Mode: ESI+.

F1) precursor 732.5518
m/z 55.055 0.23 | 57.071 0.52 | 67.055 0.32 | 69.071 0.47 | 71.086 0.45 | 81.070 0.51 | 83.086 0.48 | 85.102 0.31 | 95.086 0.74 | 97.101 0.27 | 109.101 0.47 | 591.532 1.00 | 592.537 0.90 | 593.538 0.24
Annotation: Precursor ion composition C40H79NO8P+; no structure assigned. Retention time: 18.1 min.
Peaks: 109.101 C8H13+; 97.101 C7H13+; 95.086 C7H11+; 85.102 C6H13+; 83.086 C6H11+; 81.070 C6H9+; 71.086 C5H11+; 69.071 C5H9+; 67.055 C5H7+; 57.071 C4H9+; 55.055 C4H7+

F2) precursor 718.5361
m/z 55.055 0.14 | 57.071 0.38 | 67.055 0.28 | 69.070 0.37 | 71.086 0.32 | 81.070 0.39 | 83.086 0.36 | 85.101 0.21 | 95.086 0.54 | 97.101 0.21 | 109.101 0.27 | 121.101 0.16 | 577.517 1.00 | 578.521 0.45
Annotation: Formula only (level 4): ion C39H77NO8P+; adduct uncertain. Retention time: 17.9 min.
Peaks: 121.101 C9H13+; 109.101 C8H13+; 97.101 C7H13+; 95.086 C7H11+; 85.101 C6H13+; 83.086 C6H11+; 81.070 C6H9+; 71.086 C5H11+; 69.070 C5H9+; 67.055 C5H7+; 57.071 C4H9+; 55.055 C4H7+

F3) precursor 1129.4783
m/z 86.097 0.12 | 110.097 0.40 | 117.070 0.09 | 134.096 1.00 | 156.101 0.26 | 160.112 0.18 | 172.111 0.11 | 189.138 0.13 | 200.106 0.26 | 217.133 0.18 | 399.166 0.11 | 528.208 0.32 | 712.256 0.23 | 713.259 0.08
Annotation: C55H69ClN10O14, [M+H]+: Hormaomycin or an isomer (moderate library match). CC=CC1CC2C(=O)OC(C)C(NC(=O)C(CC3CC3[N+](=O)[O-])NC(=O)c3ccc(Cl)n3O)C(=O)NC(C(C)c3ccccc3)C(=O)NC(CC3CC3[N+](=O)[O-])C(=O)NC(C(C)c3ccccc3)C(=O)NC(C(C)CC)C(=O)N2C1. Retention time: 17.2 min.
Peaks: 200.106 C11H12N4+•; 160.112 C11H14N+; 156.101 C8H14NO2+; 134.096 C9H12N+; 117.070 C9H9+; 110.097 C7H12N+; 86.097 C5H12N+

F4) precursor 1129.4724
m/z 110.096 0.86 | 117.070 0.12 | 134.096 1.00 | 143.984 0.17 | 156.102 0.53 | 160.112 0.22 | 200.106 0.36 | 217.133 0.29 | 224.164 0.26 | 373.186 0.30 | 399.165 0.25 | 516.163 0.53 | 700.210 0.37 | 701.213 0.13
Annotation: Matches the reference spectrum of Hormaomycin. Formula C55H69ClN10O14, ion [M+H]+, structure CC=CC1CC2C(=O)OC(C)C(NC(=O)C(CC3CC3[N+](=O)[O-])NC(=O)c3ccc(Cl)n3O)C(=O)NC(C(C)c3ccccc3)C(=O)NC(CC3CC3[N+](=O)[O-])C(=O)NC(C(C)c3ccccc3)C(=O)NC(C(C)CC)C(=O)N2C1. Isomers are not excluded. Retention time: 18.3 min.
Peaks: 224.164 C8H23ClN5+; 217.133 C11H15N5+•; 200.106 C11H12N4+•; 160.112 C11H14N+; 156.102 C8H14NO2+; 143.984 C5H3ClNO2+; 134.096 C9H12N+; 117.070 C9H9+; 110.096 C7H12N+

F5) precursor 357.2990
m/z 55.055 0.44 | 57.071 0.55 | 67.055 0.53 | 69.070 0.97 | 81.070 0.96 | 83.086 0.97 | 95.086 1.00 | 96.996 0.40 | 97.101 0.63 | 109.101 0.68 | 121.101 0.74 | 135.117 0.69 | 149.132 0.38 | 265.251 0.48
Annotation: [M+H]+ of MG 18:1, C21H40O4; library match, given at the level the spectrum supports. The chain is known only by its carbons and double bonds. Retention time: 17.2 min.
Peaks: 149.132 C11H17+; 135.117 C10H15+; 121.101 C9H13+; 109.101 C8H13+; 97.101 C7H13+; 95.086 C7H11+; 83.086 C6H11+; 81.070 C6H9+; 69.070 C5H9+; 67.055 C5H7+; 57.071 C4H9+; 55.055 C4H7+

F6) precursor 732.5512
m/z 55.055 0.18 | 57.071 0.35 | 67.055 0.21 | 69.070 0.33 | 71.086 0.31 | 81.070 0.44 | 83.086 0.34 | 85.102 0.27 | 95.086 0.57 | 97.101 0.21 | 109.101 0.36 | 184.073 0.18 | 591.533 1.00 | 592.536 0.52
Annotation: Formula only (level 4): ion C40H79NO8P+; adduct uncertain. Retention time: 18.3 min.
Peaks: 184.073 C9H12O4+•; 109.101 C8H13+; 97.101 C7H13+; 95.086 C7H11+; 85.102 C6H13+; 83.086 C6H11+; 81.070 C6H9+; 71.086 C5H11+; 69.070 C5H9+; 67.055 C5H7+; 57.071 C4H9+; 55.055 C4H7+

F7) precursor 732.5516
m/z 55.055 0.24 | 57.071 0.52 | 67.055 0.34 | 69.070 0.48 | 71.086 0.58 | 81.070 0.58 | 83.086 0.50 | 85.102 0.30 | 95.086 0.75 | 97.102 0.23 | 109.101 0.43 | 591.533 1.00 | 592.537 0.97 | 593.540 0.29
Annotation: Level 4: C40H79NO8P+. Retention time: 17.9 min.
Peaks: 109.101 C8H13+; 97.102 C7H13+; 95.086 C7H11+; 85.102 C6H13+; 83.086 C6H11+; 81.070 C6H9+; 71.086 C5H11+; 69.070 C5H9+; 67.055 C5H7+; 57.071 C4H9+; 55.055 C4H7+

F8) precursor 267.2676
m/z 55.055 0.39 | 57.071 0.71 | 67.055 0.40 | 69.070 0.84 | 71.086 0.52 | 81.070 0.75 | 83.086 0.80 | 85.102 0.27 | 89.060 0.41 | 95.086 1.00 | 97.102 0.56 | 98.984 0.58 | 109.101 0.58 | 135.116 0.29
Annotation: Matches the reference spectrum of FOH 18:2: C18H34O, ion [M+H]+. Retention time: 17.9 min.
Peaks: 135.116 C10H15+; 109.101 C8H13+; 97.102 C7H13+; 95.086 C7H11+; 85.102 C6H13+; 83.086 C6H11+; 81.070 C6H9+; 71.086 C5H11+; 69.070 C5H9+; 67.055 C5H7+; 57.071 C4H9+; 55.055 C4H7+

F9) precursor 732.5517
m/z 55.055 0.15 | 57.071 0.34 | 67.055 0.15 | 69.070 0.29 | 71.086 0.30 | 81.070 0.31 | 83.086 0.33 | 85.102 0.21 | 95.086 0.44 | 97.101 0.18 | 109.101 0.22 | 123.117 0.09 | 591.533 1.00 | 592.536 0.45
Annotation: The ion is best explained as C40H79NO8P+. Retention time: 17.9 min.
Peaks: 123.117 C9H15+; 109.101 C8H13+; 97.101 C7H13+; 95.086 C7H11+; 85.102 C6H13+; 83.086 C6H11+; 81.070 C6H9+; 71.086 C5H11+; 69.070 C5H9+; 67.055 C5H7+; 57.071 C4H9+; 55.055 C4H7+

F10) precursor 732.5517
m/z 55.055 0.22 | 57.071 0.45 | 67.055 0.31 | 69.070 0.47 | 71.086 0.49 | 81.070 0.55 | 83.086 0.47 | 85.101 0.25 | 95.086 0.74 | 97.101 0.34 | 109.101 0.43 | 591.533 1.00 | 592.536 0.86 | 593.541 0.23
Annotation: Level 4: C40H79NO8P+. Retention time: 17.5 min.
Peaks: 109.101 C8H13+; 97.101 C7H13+; 95.086 C7H11+; 85.101 C6H13+; 83.086 C6H11+; 81.070 C6H9+; 71.086 C5H11+; 69.070 C5H9+; 67.055 C5H7+; 57.071 C4H9+; 55.055 C4H7+

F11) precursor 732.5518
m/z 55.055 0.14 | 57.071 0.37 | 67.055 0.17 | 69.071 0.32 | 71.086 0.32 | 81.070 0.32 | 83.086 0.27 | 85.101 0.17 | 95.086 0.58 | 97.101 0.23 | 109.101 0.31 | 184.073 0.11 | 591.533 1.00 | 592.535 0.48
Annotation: Precursor ion composition C40H79NO8P+; no structure assigned. Retention time: 17.3 min.
Peaks: 184.073 C5H15NO4P+; 109.101 C8H13+; 97.101 C7H13+; 95.086 C7H11+; 85.101 C6H13+; 83.086 C6H11+; 81.070 C6H9+; 71.086 C5H11+; 69.071 C5H9+; 67.055 C5H7+; 57.071 C4H9+; 55.055 C4H7+

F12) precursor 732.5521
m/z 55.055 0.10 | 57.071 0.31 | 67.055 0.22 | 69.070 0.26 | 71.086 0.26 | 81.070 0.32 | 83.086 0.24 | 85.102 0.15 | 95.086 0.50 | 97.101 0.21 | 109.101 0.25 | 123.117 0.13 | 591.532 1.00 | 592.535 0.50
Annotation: PE 35:1, C40H78NO8P, [M+H]+; phosphatidylethanolamine by its class-specific fragments. Retention time: 17.7 min.
Peaks: 123.117 C9H15+; 109.101 C8H13+; 97.101 C7H13+; 95.086 C7H11+; 85.102 C6H13+; 83.086 C6H11+; 81.070 C6H9+; 71.086 C5H11+; 69.070 C5H9+; 67.055 C5H7+; 57.071 C4H9+; 55.055 C4H7+

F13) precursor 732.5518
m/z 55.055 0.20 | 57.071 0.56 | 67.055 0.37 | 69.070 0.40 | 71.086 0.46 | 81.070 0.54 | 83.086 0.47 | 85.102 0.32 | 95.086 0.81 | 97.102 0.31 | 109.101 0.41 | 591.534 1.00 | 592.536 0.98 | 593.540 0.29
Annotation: Precursor ion composition C40H79NO8P+; no structure assigned. Retention time: 17.3 min.
Peaks: 109.101 C8H13+; 97.102 C7H13+; 95.086 C7H11+; 85.102 C6H13+; 83.086 C6H11+; 81.070 C6H9+; 71.086 C5H11+; 69.070 C5H9+; 67.055 C5H7+; 57.071 C4H9+; 55.055 C4H7+

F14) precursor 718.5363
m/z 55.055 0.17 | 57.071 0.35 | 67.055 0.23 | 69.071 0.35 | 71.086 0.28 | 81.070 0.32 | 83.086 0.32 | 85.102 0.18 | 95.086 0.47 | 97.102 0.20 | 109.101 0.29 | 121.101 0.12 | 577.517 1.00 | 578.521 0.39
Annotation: The ion is best explained as C39H77NO8P+. Retention time: 17.4 min.
Peaks: 121.101 C9H13+; 109.101 C8H13+; 97.102 C7H13+; 95.086 C7H11+; 85.102 C6H13+; 83.086 C6H11+; 81.070 C6H9+; 71.086 C5H11+; 69.071 C5H9+; 67.055 C5H7+; 57.071 C4H9+; 55.055 C4H7+

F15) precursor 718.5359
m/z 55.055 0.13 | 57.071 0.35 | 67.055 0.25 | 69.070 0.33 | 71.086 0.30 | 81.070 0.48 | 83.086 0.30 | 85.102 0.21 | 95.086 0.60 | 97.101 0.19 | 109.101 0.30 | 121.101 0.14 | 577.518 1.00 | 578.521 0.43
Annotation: Precursor ion composition C39H77NO8P+; no structure assigned. Retention time: 17.7 min.
Peaks: 121.101 C9H13+; 109.101 C8H13+; 97.101 C7H13+; 95.086 C7H11+; 85.102 C6H13+; 83.086 C6H11+; 81.070 C6H9+; 71.086 C5H11+; 69.070 C5H9+; 67.055 C5H7+; 57.071 C4H9+; 55.055 C4H7+

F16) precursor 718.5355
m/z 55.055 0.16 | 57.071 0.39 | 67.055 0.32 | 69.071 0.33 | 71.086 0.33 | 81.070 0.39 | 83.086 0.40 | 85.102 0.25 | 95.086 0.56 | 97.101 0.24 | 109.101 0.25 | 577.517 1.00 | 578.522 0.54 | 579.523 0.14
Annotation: The ion is best explained as C39H77NO8P+. Retention time: 17.5 min.
Peaks: 109.101 C8H13+; 97.101 C7H13+; 95.086 C7H11+; 85.102 C6H13+; 83.086 C6H11+; 81.070 C6H9+; 71.086 C5H11+; 69.071 C5H9+; 67.055 C5H7+; 57.071 C4H9+; 55.055 C4H7+

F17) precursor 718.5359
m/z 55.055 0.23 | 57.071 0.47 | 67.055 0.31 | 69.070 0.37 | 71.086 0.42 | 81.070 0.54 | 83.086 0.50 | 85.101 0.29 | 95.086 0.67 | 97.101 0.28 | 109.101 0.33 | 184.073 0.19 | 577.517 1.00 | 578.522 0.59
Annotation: Precursor ion composition C39H77NO8P+; no structure assigned. Retention time: 17.3 min.
Peaks: 184.073 C9H12O4+•; 109.101 C8H13+; 97.101 C7H13+; 95.086 C7H11+; 85.101 C6H13+; 83.086 C6H11+; 81.070 C6H9+; 71.086 C5H11+; 69.070 C5H9+; 67.055 C5H7+; 57.071 C4H9+; 55.055 C4H7+

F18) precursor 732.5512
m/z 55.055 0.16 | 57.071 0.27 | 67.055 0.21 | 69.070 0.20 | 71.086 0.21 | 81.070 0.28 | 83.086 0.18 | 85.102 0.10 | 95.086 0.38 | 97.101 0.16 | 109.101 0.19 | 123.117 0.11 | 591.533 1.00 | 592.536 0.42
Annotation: Level 3: PE 35:1 | C40H78NO8P | [M+H]+. Retention time: 18.3 min.
Peaks: 123.117 C9H15+; 109.101 C8H13+; 97.101 C7H13+; 95.086 C7H11+; 85.102 C6H13+; 83.086 C6H11+; 81.070 C6H9+; 71.086 C5H11+; 69.070 C5H9+; 67.055 C5H7+; 57.071 C4H9+; 55.055 C4H7+

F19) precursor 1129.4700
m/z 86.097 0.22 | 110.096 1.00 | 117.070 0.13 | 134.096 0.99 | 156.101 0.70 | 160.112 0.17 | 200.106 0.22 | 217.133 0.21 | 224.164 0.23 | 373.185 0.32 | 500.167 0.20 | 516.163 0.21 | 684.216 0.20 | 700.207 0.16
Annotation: Putatively Hormaomycin (C55H69ClN10O14, [M+H]+): CC=CC1CC2C(=O)OC(C)C(NC(=O)C(CC3CC3[N+](=O)[O-])NC(=O)c3ccc(Cl)n3O)C(=O)NC(C(C)c3ccccc3)C(=O)NC(CC3CC3[N+](=O)[O-])C(=O)NC(C(C)c3ccccc3)C(=O)NC(C(C)CC)C(=O)N2C1 No standard was run, so an isomer is possible. Retention time: 18.1 min.
Peaks: 224.164 C8H23ClN5+; 217.133 C13H17N2O+; 200.106 C11H12N4+•; 160.112 C11H14N+; 156.101 C8H14NO2+; 134.096 C9H12N+; 117.070 C9H9+; 110.096 C7H12N+; 86.097 C5H12N+

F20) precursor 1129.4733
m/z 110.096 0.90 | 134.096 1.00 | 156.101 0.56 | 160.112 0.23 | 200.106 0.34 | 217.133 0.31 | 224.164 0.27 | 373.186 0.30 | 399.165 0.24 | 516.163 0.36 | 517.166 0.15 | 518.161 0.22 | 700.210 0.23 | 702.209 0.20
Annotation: Putatively Hormaomycin (C55H69ClN10O14, [M+H]+): CC=CC1CC2C(=O)OC(C)C(NC(=O)C(CC3CC3[N+](=O)[O-])NC(=O)c3ccc(Cl)n3O)C(=O)NC(C(C)c3ccccc3)C(=O)NC(CC3CC3[N+](=O)[O-])C(=O)NC(C(C)c3ccccc3)C(=O)NC(C(C)CC)C(=O)N2C1 Stereochemistry is not determined. Retention time: 18.4 min.
Peaks: 224.164 C8H23ClN5+; 217.133 C11H15N5+•; 200.106 C11H12N4+•; 160.112 C11H14N+; 156.101 C8H14NO2+; 134.096 C9H12N+; 110.096 C7H12N+

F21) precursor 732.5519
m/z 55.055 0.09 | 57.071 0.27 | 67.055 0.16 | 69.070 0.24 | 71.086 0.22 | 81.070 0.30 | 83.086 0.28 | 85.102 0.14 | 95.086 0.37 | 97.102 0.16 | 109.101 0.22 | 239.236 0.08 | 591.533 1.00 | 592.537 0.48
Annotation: Lipid: PE 35:1 (C40H78NO8P, [M+H]+). Sum composition; the individual chains are not resolved. Retention time: 18.1 min.
Peaks: 109.101 C8H13+; 97.102 C7H13+; 95.086 C7H11+; 85.102 C6H13+; 83.086 C6H11+; 81.070 C6H9+; 71.086 C5H11+; 69.070 C5H9+; 67.055 C5H7+; 57.071 C4H9+; 55.055 C4H7+

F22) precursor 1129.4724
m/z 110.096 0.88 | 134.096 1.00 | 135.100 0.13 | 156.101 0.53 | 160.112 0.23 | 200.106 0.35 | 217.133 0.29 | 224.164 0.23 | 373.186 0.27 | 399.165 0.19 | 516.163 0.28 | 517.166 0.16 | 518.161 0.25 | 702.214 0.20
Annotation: [M+H]+ of C55H69ClN10O14. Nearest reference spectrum Hormaomycin, CC=CC1CC2C(=O)OC(C)C(NC(=O)C(CC3CC3[N+](=O)[O-])NC(=O)c3ccc(Cl)n3O)C(=O)NC(C(C)c3ccccc3)C(=O)NC(CC3CC3[N+](=O)[O-])C(=O)NC(C(C)c3ccccc3)C(=O)NC(C(C)CC)C(=O)N2C1; the fit is partial, so an isomer is as likely. Retention time: 18.3 min.
Peaks: 224.164 C8H23ClN5+; 217.133 C11H15N5+•; 200.106 C11H12N4+•; 160.112 C11H14N+; 156.101 C8H14NO2+; 134.096 C9H12N+; 110.096 C7H12N+

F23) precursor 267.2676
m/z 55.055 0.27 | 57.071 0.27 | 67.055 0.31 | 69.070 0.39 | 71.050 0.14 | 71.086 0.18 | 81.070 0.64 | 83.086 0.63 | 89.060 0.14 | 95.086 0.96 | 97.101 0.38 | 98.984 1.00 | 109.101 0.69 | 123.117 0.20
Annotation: C18H34O, seen as [M+H]+: FOH 18:2. The chain is known only by its carbons and double bonds. Retention time: 17.5 min.
Peaks: 123.117 C9H15+; 109.101 C8H13+; 97.101 C7H13+; 95.086 C7H11+; 83.086 C6H11+; 81.070 C6H9+; 71.086 C5H11+; 71.050 C4H7O+; 69.070 C5H9+; 67.055 C5H7+; 57.071 C4H9+; 55.055 C4H7+

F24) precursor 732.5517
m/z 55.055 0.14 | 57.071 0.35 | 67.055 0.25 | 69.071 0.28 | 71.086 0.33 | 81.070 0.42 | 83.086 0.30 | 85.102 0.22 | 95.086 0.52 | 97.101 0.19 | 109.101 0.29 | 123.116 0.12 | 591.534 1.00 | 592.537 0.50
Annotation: The ion is best explained as C40H79NO8P+. Retention time: 17.7 min.
Peaks: 591.534 C38H71O4+; 123.116 C9H15+; 109.101 C8H13+; 97.101 C7H13+; 95.086 C7H11+; 85.102 C6H13+; 83.086 C6H11+; 81.070 C6H9+; 71.086 C5H11+; 69.071 C5H9+; 67.055 C5H7+; 57.071 C4H9+; 55.055 C4H7+

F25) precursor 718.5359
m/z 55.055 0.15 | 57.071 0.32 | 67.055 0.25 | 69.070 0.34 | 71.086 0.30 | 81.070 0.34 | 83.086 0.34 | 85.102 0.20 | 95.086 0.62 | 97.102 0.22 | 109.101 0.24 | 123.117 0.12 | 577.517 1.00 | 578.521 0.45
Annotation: Formula only (level 4): ion C39H77NO8P+; adduct uncertain. Retention time: 18.1 min.
Peaks: 123.117 C9H15+; 109.101 C8H13+; 97.102 C7H13+; 95.086 C7H11+; 85.102 C6H13+; 83.086 C6H11+; 81.070 C6H9+; 71.086 C5H11+; 69.070 C5H9+; 67.055 C5H7+; 57.071 C4H9+; 55.055 C4H7+

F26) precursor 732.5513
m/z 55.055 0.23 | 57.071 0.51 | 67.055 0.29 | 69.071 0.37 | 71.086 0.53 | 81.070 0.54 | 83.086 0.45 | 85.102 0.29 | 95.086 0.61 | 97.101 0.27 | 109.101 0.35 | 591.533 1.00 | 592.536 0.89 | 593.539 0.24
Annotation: The ion is best explained as C40H79NO8P+. Retention time: 17.7 min.
Peaks: 109.101 C8H13+; 97.101 C7H13+; 95.086 C7H11+; 85.102 C6H13+; 83.086 C6H11+; 81.070 C6H9+; 71.086 C5H11+; 69.071 C5H9+; 67.055 C5H7+; 57.071 C4H9+; 55.055 C4H7+

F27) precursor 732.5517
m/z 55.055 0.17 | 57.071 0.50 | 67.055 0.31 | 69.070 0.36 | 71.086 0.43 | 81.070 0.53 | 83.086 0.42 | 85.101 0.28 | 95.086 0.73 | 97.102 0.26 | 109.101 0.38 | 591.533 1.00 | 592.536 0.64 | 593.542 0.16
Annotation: The ion is best explained as C40H79NO8P+. Retention time: 17.9 min.
Peaks: 109.101 C8H13+; 97.102 C7H13+; 95.086 C7H11+; 85.101 C6H13+; 83.086 C6H11+; 81.070 C6H9+; 71.086 C5H11+; 69.070 C5H9+; 67.055 C5H7+; 57.071 C4H9+; 55.055 C4H7+

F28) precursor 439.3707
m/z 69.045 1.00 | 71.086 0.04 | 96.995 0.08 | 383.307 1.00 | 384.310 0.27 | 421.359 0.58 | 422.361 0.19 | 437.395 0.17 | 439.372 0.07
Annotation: No annotation. Retention time: 17.4 min.

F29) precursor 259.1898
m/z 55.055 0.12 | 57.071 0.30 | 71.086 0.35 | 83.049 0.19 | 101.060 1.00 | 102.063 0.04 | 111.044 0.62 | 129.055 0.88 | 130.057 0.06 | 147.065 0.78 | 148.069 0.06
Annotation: dibutyladipate, C14H26O4, [M+H]+, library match (level 2). SMILES CCCCOC(=O)CCCCC(=O)OCCCC No standard was run, so an isomer is possible. Retention time: 17.3 min.
Peaks: 147.065 C6H11O4+; 129.055 C6H9O3+; 111.044 C6H7O2+; 101.060 C5H9O2+ (*C(=O)OCCCC); 83.049 C5H7O+; 57.071 C4H9+ (*CCCC); 55.055 C4H7+

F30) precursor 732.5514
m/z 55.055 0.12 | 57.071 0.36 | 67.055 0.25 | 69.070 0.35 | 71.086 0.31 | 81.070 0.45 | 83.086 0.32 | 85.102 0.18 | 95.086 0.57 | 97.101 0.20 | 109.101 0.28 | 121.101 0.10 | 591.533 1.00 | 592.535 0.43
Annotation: Precursor ion composition C40H79NO8P+; no structure assigned. Retention time: 17.5 min.
Peaks: 121.101 C9H13+; 109.101 C8H13+; 97.101 C7H13+; 95.086 C7H11+; 85.102 C6H13+; 83.086 C6H11+; 81.070 C6H9+; 71.086 C5H11+; 69.070 C5H9+; 67.055 C5H7+; 57.071 C4H9+; 55.055 C4H7+

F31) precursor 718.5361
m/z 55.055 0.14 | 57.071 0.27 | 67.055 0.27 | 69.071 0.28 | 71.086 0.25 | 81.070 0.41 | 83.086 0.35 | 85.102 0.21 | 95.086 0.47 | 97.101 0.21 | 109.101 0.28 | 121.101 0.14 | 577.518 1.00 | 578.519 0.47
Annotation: phosphatidylethanolamine; PE 34:1; C39H76NO8P; [M+H]+. Retention time: 17.6 min.
Peaks: 121.101 C9H13+; 109.101 C8H13+; 97.101 C7H13+; 95.086 C7H11+; 85.102 C6H13+; 83.086 C6H11+; 81.070 C6H9+; 71.086 C5H11+; 69.071 C5H9+; 67.055 C5H7+; 57.071 C4H9+; 55.055 C4H7+

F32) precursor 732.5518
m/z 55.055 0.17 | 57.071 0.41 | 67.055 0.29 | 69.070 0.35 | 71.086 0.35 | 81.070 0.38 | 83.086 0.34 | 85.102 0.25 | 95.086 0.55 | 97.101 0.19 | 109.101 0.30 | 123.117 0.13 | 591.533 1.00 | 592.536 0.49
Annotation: Level 4: C40H79NO8P+. Retention time: 18.1 min.
Peaks: 123.117 C9H15+; 109.101 C8H13+; 97.101 C7H13+; 95.086 C7H11+; 85.102 C6H13+; 83.086 C6H11+; 81.070 C6H9+; 71.086 C5H11+; 69.070 C5H9+; 67.055 C5H7+; 57.071 C4H9+; 55.055 C4H7+

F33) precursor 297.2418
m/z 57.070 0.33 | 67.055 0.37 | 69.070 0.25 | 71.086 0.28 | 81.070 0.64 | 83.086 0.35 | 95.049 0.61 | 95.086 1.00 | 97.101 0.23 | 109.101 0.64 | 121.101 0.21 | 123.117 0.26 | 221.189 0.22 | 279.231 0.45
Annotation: [M+H]+ of C18H32O3. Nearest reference: FA 18:2;O; the fit is partial. Retention time: 17.8 min.
Peaks: 123.117 C9H15+; 121.101 C9H13+; 109.101 C8H13+; 97.101 C7H13+; 95.086 C7H11+; 83.086 C6H11+; 81.070 C6H9+; 71.086 C5H11+; 69.070 C5H9+; 67.055 C5H7+; 57.070 C4H9+

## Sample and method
Organism: Streptomyces griseoflavus
MS platform: Q Exactive
Preparation in this study: LC-purified hormaomycin analysed on a Q Exactive mass spectrometer.
Run details: run type: standard; method: Q Exactive; strain: W384; material: hormaomycin (LC purified)
Title: hormaomycin (Streptomyces griseoflavus W384)
